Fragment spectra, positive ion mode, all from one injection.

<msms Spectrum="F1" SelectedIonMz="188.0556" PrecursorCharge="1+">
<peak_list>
<ion mz="170.0449" intensity="999" ion="C7H8NO4+ loss of H2O"/>
<ion mz="142.0504" intensity="812" ion="C6H8NO3+ loss of CH2O2"/>
<ion mz="188.0558" intensity="374" ion="C7H10NO5+ (precursor)"/>
<ion mz="102.0563" intensity="150"/>
<ion mz="114.0552" intensity="112" ion="C5H8NO2+ loss of C2H2O3"/>
<ion mz="171.0481" intensity="77"/>
<ion mz="143.0520" intensity="66"/>
<ion mz="87.0075" intensity="33"/>
<ion mz="124.0413" intensity="28"/>
<ion mz="128.0724" intensity="20"/>
<ion mz="132.0276" intensity="19"/>
<ion mz="125.0430" intensity="18"/>
<ion mz="84.0429" intensity="14"/>
<ion mz="118.0732" intensity="14"/>
<ion mz="96.0502" intensity="14"/>
<ion mz="88.0152" intensity="12"/>
<ion mz="100.0388" intensity="12"/>
<ion mz="142.0223" intensity="11"/>
<ion mz="169.9967" intensity="11"/>
<ion mz="172.0472" intensity="11"/>
<ion mz="166.0814" intensity="10"/>
</peak_list>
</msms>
The ion is C7H10NO5+. Class: Carboxylic acids and derivatives. (p = 1.00). Retention 0.4 min.
Chance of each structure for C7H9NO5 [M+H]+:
  Macpca, O=C(O)CC(=O)NC1(C(=O)O)CC1, p=0.25
  none of these, p=0.75

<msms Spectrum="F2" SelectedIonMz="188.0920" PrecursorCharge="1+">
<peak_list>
<ion mz="188.0930" intensity="999" ion="C8H14NO4+ (precursor)"/>
<ion mz="146.0815" intensity="352" ion="C6H12NO3+ loss of C2H2O"/>
<ion mz="142.0861" intensity="347" ion="C7H12NO2+ loss of CH2O2"/>
<ion mz="128.0708" intensity="271" ion="C6H10NO2+ loss of C2H4O2"/>
<ion mz="101.0578" intensity="107"/>
<ion mz="166.0066" intensity="49"/>
<ion mz="141.0139" intensity="46"/>
<ion mz="123.0105" intensity="44"/>
<ion mz="178.0522" intensity="39"/>
<ion mz="118.9440" intensity="38"/>
<ion mz="145.9553" intensity="38"/>
<ion mz="83.0471" intensity="37"/>
<ion mz="116.0747" intensity="35"/>
<ion mz="171.0455" intensity="35"/>
<ion mz="114.0573" intensity="34"/>
<ion mz="141.1080" intensity="34"/>
<ion mz="160.1669" intensity="34"/>
<ion mz="170.0199" intensity="34"/>
<ion mz="156.9958" intensity="33"/>
<ion mz="121.9526" intensity="32"/>
<ion mz="124.0798" intensity="31"/>
<ion mz="143.0880" intensity="31"/>
</peak_list>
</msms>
C8H14NO4+; most likely C8H13NO4 as [M+H]+. No structure assigned. (p = 0.94). Retention 0.4 min.

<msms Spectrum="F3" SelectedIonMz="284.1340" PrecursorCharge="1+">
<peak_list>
<ion mz="145.0495" intensity="999" ion="C6H9O4+ loss of C4H13NO4"/>
<ion mz="163.0600" intensity="848" ion="C6H11O5+ loss of C4H11NO3"/>
<ion mz="85.0289" intensity="482" ion="C4H5O2+ loss of C6H17NO6"/>
<ion mz="267.1064" intensity="302"/>
<ion mz="127.0394" intensity="237" ion="C6H7O3+ loss of C4H15NO5"/>
<ion mz="180.0869" intensity="157" ion="C6H14NO5+ loss of C4H8O3"/>
<ion mz="105.0544" intensity="130" ion="C4H9O3+ loss of C6H13NO5"/>
<ion mz="284.1347" intensity="114" ion="C10H22NO8+ (precursor)"/>
<ion mz="97.0288" intensity="90" ion="C5H5O2+ loss of C5H17NO6"/>
<ion mz="91.0389" intensity="82" ion="C3H7O3+ loss of C7H15NO5"/>
<ion mz="152.0571" intensity="78"/>
<ion mz="146.0541" intensity="61"/>
<ion mz="122.0815" intensity="60"/>
<ion mz="164.0646" intensity="53"/>
<ion mz="87.0453" intensity="43"/>
<ion mz="221.0341" intensity="39"/>
<ion mz="181.0721" intensity="36"/>
<ion mz="203.0267" intensity="36"/>
<ion mz="109.0286" intensity="35"/>
<ion mz="268.1089" intensity="28"/>
<ion mz="231.0831" intensity="24"/>
<ion mz="263.0429" intensity="22"/>
</peak_list>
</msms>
C10H22NO8+; most likely C10H18O8 as [M+NH4]+. No structure assigned. (p = 0.99). Retention 0.6 min.

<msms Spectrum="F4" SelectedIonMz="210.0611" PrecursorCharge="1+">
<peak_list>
<ion mz="193.0341" intensity="999" ion="C6H9O7+ loss of NH3"/>
<ion mz="175.0246" intensity="680" ion="C6H7O6+ loss of H2O + NH3"/>
<ion mz="129.0186" intensity="675" ion="C5H5O4+ loss of CH7NO3"/>
<ion mz="147.0287" intensity="657" ion="C5H7O5+ loss of CH5NO2"/>
<ion mz="210.0600" intensity="560" ion="C6H12NO7+ (precursor)"/>
<ion mz="189.0071" intensity="419"/>
<ion mz="198.0109" intensity="365"/>
<ion mz="157.0116" intensity="210"/>
<ion mz="176.0192" intensity="206" ion="C5H6NO6+ loss of CH6O"/>
<ion mz="139.0024" intensity="143"/>
<ion mz="143.0093" intensity="127"/>
<ion mz="177.0026" intensity="122"/>
<ion mz="105.0367" intensity="109"/>
<ion mz="158.0194" intensity="88"/>
<ion mz="131.0256" intensity="74"/>
<ion mz="194.0408" intensity="72"/>
<ion mz="188.9845" intensity="70"/>
<ion mz="190.9992" intensity="70"/>
<ion mz="197.9727" intensity="70"/>
<ion mz="168.0692" intensity="69"/>
<ion mz="149.0684" intensity="67"/>
<ion mz="126.1425" intensity="63"/>
</peak_list>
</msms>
The ion is C6H12NO7+. (p = 1.00). Retention 0.4 min.

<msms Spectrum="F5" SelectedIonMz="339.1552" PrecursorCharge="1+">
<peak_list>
<ion mz="160.0761" intensity="999" ion="C10H10NO+ loss of C6H13NO5"/>
<ion mz="339.1541" intensity="485" ion="C16H23N2O6+ (precursor)"/>
<ion mz="322.1285" intensity="239" ion="C16H20NO6+ loss of NH3"/>
<ion mz="177.1018" intensity="145" ion="C10H13N2O+ loss of C6H10O5"/>
<ion mz="337.1020" intensity="70"/>
<ion mz="161.0795" intensity="51"/>
<ion mz="323.1266" intensity="51"/>
<ion mz="115.0578" intensity="33"/>
<ion mz="132.0835" intensity="26"/>
<ion mz="178.0928" intensity="16"/>
<ion mz="185.9892" intensity="15"/>
<ion mz="176.1315" intensity="15"/>
<ion mz="196.0305" intensity="14"/>
<ion mz="259.0299" intensity="12"/>
<ion mz="286.0650" intensity="11"/>
<ion mz="142.0891" intensity="10"/>
<ion mz="311.0509" intensity="10"/>
</peak_list>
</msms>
C16H23N2O6+; most likely C16H22N2O6 as [M+H]+. No structure assigned. (p = 0.99). Retention 0.5 min.
Chance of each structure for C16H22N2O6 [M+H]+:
  NCCc1c[nH]c2ccc(OC3OC(CO)C(O)C(O)C3O)cc12 (in silico), p=0.09
  NCCc1cn(C2CC(O)C(O)C(O)(CO)O2)c2ccc(O)cc12, p=0.03
  NCCc1c[nH]c2cc(OC3OC(CO)C(O)C(O)C3O)ccc12 (in silico), p=0.03
  none of these, p=0.85

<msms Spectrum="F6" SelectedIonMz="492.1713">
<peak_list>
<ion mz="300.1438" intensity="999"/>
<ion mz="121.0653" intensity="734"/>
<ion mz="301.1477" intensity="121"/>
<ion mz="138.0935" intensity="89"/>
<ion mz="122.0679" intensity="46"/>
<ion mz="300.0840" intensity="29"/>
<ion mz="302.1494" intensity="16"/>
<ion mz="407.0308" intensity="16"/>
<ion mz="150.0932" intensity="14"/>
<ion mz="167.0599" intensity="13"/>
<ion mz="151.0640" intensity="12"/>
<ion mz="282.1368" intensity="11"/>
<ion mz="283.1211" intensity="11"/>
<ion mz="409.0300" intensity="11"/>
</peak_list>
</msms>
Unassigned. Retention 0.4 min.

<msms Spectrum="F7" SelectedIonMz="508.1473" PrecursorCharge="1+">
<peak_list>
<ion mz="225.0753" intensity="999" ion="C11H13O5+"/>
<ion mz="122.0274" intensity="172" ion="C3H8NO2S+"/>
<ion mz="183.0660" intensity="165" ion="C9H11O4+"/>
<ion mz="346.0962" intensity="137" ion="C14H20NO7S+ loss of C6H10O5"/>
<ion mz="226.0796" intensity="113"/>
<ion mz="284.0843" intensity="72"/>
<ion mz="508.1508" intensity="59" ion="C20H30NO12S+ (precursor)"/>
<ion mz="155.0715" intensity="48" ion="C8H11O3+"/>
<ion mz="123.0448" intensity="32"/>
<ion mz="227.0787" intensity="29"/>
<ion mz="281.0733" intensity="28"/>
<ion mz="347.0961" intensity="25"/>
<ion mz="149.0591" intensity="24"/>
<ion mz="230.0872" intensity="20"/>
<ion mz="322.1071" intensity="20"/>
<ion mz="304.1263" intensity="18"/>
<ion mz="124.0234" intensity="18"/>
<ion mz="164.0380" intensity="17"/>
<ion mz="193.1222" intensity="17"/>
<ion mz="299.0845" intensity="17"/>
<ion mz="140.0439" intensity="16"/>
<ion mz="225.0354" intensity="15"/>
</peak_list>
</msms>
C20H30NO12S+; most likely C20H29NO12S as [M+H]+. No structure assigned. (p = 0.95). Retention 0.9 min.
Chance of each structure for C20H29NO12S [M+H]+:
  COc1cc(C(CC(=O)O)SCC(N)C(=O)OC2OC(CO)C(O)C(O)C2O)cc(OC)c1O (in silico), p=0.11
  COc1cc(C(CC(=O)OC2OC(CO)C(O)C(O)C2O)SCC(N)C(=O)O)cc(OC)c1O (in silico), p=0.03
  none of these, p=0.86

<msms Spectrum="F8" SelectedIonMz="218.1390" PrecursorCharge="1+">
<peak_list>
<ion mz="218.1396" intensity="999" ion="C10H20NO4+ (precursor)"/>
<ion mz="85.0291" intensity="476" ion="C4H5O2+ loss of C6H15NO2"/>
<ion mz="159.0656" intensity="82" ion="C7H11O4+ loss of C3H9N"/>
<ion mz="182.0539" intensity="47"/>
<ion mz="145.0305" intensity="38"/>
<ion mz="187.0968" intensity="37" ion="C9H15O4+ loss of CH5N"/>
<ion mz="175.9809" intensity="35"/>
<ion mz="176.0708" intensity="35"/>
<ion mz="199.0210" intensity="34"/>
<ion mz="141.0441" intensity="30"/>
<ion mz="199.1154" intensity="30"/>
<ion mz="171.0258" intensity="29"/>
<ion mz="87.0307" intensity="28"/>
<ion mz="150.0063" intensity="27"/>
<ion mz="154.9631" intensity="27"/>
<ion mz="175.0563" intensity="27"/>
<ion mz="175.0867" intensity="25"/>
<ion mz="210.0102" intensity="25"/>
<ion mz="162.0107" intensity="24"/>
<ion mz="165.0856" intensity="24"/>
<ion mz="92.9404" intensity="23"/>
<ion mz="114.0553" intensity="22" ion="C5H8NO2+ loss of C5H12O2"/>
</peak_list>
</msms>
The ion is C10H20NO4+. (p = 0.98). Retention 0.5 min.

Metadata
Species: Citrus sinensis
Acquired on: maXis 4G
Preparation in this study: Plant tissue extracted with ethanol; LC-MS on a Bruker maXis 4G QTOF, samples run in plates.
Hlb disease rating: 5
Genotype: rootstock: Swingle
Strain: Valencia
Material: Leaf
Data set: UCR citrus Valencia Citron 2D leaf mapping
